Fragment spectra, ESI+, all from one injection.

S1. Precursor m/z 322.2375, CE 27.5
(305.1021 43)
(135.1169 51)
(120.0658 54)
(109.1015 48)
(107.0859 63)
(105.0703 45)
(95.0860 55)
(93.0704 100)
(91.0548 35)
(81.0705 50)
C19H32NO3+; most likely C19H31NO3 as [M+H]+. No structure assigned.

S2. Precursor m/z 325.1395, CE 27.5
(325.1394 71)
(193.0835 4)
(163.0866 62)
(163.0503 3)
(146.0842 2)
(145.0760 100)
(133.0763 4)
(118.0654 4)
C15H21N2O6+; most likely C15H20N2O6 as [M+H]+. No structure assigned.
Possible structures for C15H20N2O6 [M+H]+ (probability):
- 0.14 Cc1ccc2nc(COC3OC(CO)C(O)C(O)C3O)[nH]c2c1 (in silico)
- 0.86 none of these

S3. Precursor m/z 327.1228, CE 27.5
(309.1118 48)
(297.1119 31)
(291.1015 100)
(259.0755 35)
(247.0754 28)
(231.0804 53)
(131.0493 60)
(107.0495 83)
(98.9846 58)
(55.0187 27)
Ion formula C19H19O5+; adduct and structure open.

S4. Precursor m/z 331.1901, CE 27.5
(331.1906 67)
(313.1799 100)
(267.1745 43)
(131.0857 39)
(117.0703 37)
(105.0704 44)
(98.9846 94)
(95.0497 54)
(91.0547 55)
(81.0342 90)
Ion formula C20H27O4+; adduct and structure open. Likely class: Prenol lipids.

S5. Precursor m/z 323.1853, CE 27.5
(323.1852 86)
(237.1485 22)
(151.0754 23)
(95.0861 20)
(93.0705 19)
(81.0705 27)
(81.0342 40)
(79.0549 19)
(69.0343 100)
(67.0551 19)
Ion formula C18H27O5+; adduct and structure open.
Possible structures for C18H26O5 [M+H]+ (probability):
- 0.09 C=C(C)C(=O)OC1CC2OC1CC2CCCCC1COC(=O)C1
- 0.04 C=C(C)C(=O)OC1CC2CC(CCCCC3COC(=O)C3)C1O2
- 0.87 none of these

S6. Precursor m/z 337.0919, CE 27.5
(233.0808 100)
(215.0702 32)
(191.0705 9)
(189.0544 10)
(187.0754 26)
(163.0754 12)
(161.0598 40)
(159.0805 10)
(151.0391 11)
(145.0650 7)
Ion formula C16H17O8+; adduct and structure open.

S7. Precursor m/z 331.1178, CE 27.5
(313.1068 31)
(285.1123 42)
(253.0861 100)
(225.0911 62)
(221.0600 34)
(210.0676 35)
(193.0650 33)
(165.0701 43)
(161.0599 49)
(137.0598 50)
C18H19O6+; most likely C18H18O6 as [M+H]+. No structure assigned.
Possible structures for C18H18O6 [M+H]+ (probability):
- 0.34 Ficusal, COc1cc(C2Oc3c(OC)cc(C=O)cc3C2CO)ccc1O
- 0.05 COc1cc(O)cc(C2Oc3c(OC)cc(C=O)cc3C2CO)c1
- 0.05 3,4-bis(4-hydroxy-3-methoxyphenyl)oxolan-2-one, COc1cc(C2COC(=O)C2c2ccc(O)c(OC)c2)ccc1O
- 0.56 none of these

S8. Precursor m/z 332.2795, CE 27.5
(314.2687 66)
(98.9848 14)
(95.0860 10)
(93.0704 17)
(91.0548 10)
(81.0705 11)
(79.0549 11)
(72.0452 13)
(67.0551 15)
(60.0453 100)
C18H38NO4+; most likely C18H37NO4 as [M+H]+. No structure assigned.
Possible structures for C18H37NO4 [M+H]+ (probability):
- 0.14 OCC(O)CCCCCCCCCCC1CCC(O)C(CO)N1
- 0.86 none of these

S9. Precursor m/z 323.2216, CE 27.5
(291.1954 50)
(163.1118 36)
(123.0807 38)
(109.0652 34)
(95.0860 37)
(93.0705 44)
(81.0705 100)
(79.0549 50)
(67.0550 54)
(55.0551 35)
Ion formula C19H31O4+; adduct and structure open.

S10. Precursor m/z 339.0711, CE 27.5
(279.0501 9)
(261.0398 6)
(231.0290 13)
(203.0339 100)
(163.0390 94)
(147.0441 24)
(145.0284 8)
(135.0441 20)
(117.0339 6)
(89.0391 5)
C15H15O9+; most likely C15H14O9 as [M+H]+. No structure assigned.

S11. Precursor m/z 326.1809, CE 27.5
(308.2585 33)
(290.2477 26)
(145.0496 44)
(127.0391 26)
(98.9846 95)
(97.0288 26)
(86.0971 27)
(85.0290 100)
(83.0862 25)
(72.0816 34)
Ion formula C13H28NO8+; adduct and structure open.

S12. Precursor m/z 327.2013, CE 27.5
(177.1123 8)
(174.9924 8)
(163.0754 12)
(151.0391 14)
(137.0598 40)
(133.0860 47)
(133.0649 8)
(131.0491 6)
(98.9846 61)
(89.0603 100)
C14H30O8, seen as [M+H]+; assigned to heptaethylene glycol, OCCOCCOCCOCCOCCOCCOCCO. Likely class: Organooxygen compounds.
Possible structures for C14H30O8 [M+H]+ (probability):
- 0.90 heptaethylene glycol, OCCOCCOCCOCCOCCOCCOCCO
- 0.10 none of these

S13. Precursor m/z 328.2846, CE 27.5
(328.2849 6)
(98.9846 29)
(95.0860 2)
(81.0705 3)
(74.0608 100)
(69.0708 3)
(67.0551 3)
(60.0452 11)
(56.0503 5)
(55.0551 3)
Ion formula C19H38NO3+; adduct and structure open.

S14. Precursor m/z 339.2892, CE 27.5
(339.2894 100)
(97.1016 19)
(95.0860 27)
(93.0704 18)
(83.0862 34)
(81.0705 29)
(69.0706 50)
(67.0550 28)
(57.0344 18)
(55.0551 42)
C21H39O3+; most likely C21H40O4 as [M+H-H2O]+. No structure assigned.

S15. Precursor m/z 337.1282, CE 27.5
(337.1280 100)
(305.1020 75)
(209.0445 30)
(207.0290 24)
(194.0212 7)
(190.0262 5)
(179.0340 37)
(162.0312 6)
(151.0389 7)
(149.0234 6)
C17H21O7+; most likely C17H20O7 as [M+H]+. No structure assigned.

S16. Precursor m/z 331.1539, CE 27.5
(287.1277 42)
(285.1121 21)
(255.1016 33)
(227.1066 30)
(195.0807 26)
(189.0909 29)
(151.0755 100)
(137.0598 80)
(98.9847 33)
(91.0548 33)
Ion formula C19H23O5+; adduct and structure open.

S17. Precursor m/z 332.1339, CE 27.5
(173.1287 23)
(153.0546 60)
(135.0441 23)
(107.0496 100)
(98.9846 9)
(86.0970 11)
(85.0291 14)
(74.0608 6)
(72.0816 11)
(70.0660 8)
C14H22NO8+; most likely C14H18O8 as [M+NH4]+. No structure assigned. Likely class: Organooxygen compounds.

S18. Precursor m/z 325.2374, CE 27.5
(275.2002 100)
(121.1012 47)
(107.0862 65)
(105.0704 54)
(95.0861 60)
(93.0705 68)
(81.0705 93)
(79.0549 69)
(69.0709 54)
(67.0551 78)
Ion formula C19H33O4+; adduct and structure open.

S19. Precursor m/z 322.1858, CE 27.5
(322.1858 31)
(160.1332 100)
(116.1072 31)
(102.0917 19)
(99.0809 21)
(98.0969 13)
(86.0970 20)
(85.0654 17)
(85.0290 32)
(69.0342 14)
Ion formula C14H28NO7+; adduct and structure open.

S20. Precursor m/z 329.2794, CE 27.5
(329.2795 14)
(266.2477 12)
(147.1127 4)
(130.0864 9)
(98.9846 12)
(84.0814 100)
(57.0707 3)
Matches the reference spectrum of Lauroyl Lysine. Formula C18H36N2O3, ion [M+H]+, structure CCCCCCCCCCCC(=O)NCCCCC(N)C(=O)O. The spectrum does not separate it from Lys-C12:0.

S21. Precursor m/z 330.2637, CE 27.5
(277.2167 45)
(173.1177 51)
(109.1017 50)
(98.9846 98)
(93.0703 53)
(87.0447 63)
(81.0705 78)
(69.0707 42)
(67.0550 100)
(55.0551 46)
Ion formula C18H36NO4+; adduct and structure open.

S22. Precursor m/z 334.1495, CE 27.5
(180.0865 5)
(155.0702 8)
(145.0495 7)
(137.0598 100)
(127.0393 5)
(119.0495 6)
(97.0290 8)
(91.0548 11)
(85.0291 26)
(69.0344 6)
C14H24NO8+; most likely C14H20O8 as [M+NH4]+. No structure assigned. Likely class: Organooxygen compounds.
Possible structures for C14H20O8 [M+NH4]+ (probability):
- 0.20 2-Hydroxy-4-(2-hydroxyethyl)phenyl-beta-D-glucopyranoside, OCCc1ccc(OC2OC(CO)C(O)C(O)C2O)c(O)c1
- 0.09 Cimidahurinine, OCCc1ccc(O)c(OC2OC(CO)C(O)C(O)C2O)c1
- 0.71 none of these

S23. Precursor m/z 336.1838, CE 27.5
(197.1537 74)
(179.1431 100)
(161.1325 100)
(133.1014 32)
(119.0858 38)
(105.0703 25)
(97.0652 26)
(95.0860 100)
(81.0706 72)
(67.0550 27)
C15H30NO5S+; most likely C15H29NO5S as [M+H]+. No structure assigned.

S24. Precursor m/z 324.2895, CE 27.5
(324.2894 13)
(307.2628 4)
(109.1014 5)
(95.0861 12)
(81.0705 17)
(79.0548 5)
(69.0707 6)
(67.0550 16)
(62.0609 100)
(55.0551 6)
Lipid NAE 18:2 (C20H37NO2, [M+H]+); chains and positions are not fixed.

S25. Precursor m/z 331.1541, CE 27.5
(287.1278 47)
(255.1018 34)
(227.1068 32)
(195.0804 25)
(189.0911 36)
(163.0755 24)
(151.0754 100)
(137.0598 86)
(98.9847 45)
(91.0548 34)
Ion formula C19H23O5+; adduct and structure open.

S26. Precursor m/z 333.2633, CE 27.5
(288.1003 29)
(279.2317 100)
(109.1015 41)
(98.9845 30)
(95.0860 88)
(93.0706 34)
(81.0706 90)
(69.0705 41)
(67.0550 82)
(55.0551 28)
C18H37O5+; most likely C18H36O5 as [M+H]+. No structure assigned. Likely class: Fatty Acyls.
Possible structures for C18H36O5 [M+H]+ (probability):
- 0.05 CCCCCC(O)C(O)CC(O)CCCCCCCCC(=O)O (in silico)
- 0.04 9,10,13-trihydroxystearic acid, CCCCCC(O)CCC(O)C(O)CCCCCCCC(=O)O
- 0.03 9,12,13-trihydroxyoctadecanoic acid, CCCCCC(O)C(O)CCC(O)CCCCCCCC(=O)O (in silico)
- 0.88 none of these

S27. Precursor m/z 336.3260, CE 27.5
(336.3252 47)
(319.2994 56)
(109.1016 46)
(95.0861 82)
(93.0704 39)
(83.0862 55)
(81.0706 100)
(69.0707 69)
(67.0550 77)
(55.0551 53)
Ion formula C22H42NO+; adduct and structure open.

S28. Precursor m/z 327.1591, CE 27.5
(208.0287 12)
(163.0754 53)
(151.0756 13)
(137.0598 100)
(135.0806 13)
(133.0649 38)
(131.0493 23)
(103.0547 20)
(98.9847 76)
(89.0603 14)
Ion formula C20H23O4+; adduct and structure open.
Possible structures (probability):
- 0.30 Secoisolariciresinol, COc1cc(CC(CO)C(CO)Cc2ccc(O)c(OC)c2)ccc1O as [M+H-2H2O]+
- 0.03 COc1ccc2c(c1)CC(C1COc3ccc(OC)cc3C1)CO2 as [M+H]+
- 0.67 none of these

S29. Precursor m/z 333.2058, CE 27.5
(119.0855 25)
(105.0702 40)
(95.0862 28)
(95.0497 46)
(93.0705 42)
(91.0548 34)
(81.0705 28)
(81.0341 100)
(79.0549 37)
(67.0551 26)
C20H29O4+; most likely C20H28O4 as [M+H]+. No structure assigned.
Possible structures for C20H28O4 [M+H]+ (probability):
- 0.47 Marrubiin, CC1CC2OC(=O)C3(C)CCCC(C)(C23)C1(O)CCc1ccoc1
- 0.06 CC1CC(O)C2(C)C(C(=O)O)=CCCC2C1(C)CCc1ccoc1
- 0.04 CC1CCC2(CO)C(C(=O)O)=CCCC2C1(C)CCc1ccoc1
- 0.43 none of these

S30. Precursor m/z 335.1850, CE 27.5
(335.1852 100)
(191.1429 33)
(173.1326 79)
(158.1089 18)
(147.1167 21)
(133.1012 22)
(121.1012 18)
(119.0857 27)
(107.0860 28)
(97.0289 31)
Ion formula C19H27O5+; adduct and structure open.

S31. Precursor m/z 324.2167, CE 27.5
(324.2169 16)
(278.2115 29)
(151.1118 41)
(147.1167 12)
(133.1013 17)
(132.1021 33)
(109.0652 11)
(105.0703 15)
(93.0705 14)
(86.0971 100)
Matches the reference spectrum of JA-L-Ile. Formula C18H29NO4, ion [M+H]+, structure CCC=CCC1C(=O)CCC1CC(=O)NC(C(=O)O)C(C)CC. A positional isomer or stereoisomer could give the same spectrum.

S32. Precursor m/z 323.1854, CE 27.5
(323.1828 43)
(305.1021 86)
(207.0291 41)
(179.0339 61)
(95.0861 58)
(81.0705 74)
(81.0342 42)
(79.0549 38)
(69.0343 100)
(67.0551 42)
Ion formula C18H27O5+; adduct and structure open.
Possible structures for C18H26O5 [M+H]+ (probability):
- 0.09 C=C(C)C(=O)OC1CC2OC1CC2CCCCC1COC(=O)C1
- 0.04 C=C(C)C(=O)OC1CC2CC(CCCCC3COC(=O)C3)C1O2
- 0.87 none of these

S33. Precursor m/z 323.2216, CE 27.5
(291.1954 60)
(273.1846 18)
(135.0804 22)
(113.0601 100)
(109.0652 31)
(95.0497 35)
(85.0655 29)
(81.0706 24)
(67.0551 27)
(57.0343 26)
Ion formula C19H31O4+; adduct and structure open.

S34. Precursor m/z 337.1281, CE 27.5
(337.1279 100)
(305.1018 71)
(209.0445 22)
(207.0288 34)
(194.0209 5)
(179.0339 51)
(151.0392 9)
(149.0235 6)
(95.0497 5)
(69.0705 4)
C17H21O7+; most likely C17H20O7 as [M+H]+. No structure assigned.

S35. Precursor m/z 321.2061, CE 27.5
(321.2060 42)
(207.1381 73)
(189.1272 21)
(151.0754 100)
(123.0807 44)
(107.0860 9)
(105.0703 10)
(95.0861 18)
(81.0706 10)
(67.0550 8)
Ion formula C19H29O4+; adduct and structure open.

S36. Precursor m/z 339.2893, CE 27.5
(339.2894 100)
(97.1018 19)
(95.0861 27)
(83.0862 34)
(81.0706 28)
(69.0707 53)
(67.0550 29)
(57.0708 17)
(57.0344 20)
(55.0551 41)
C21H39O3+; most likely C21H40O4 as [M+H-H2O]+. No structure assigned. Likely class: Glycerolipids.

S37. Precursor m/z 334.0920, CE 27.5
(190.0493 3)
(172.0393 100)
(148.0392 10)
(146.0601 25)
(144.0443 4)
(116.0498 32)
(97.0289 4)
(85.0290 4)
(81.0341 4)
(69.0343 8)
Ion formula C16H16NO7+; adduct and structure open.

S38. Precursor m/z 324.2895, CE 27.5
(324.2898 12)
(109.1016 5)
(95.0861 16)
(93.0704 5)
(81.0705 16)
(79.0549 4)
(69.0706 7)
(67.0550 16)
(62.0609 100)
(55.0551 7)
Lipid NAE 18:2 (C20H37NO2, [M+H]+); chains and positions are not fixed.

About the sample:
Source given for the study: Taraxacum mongolicum
Acquired on: Q Exactive
Title: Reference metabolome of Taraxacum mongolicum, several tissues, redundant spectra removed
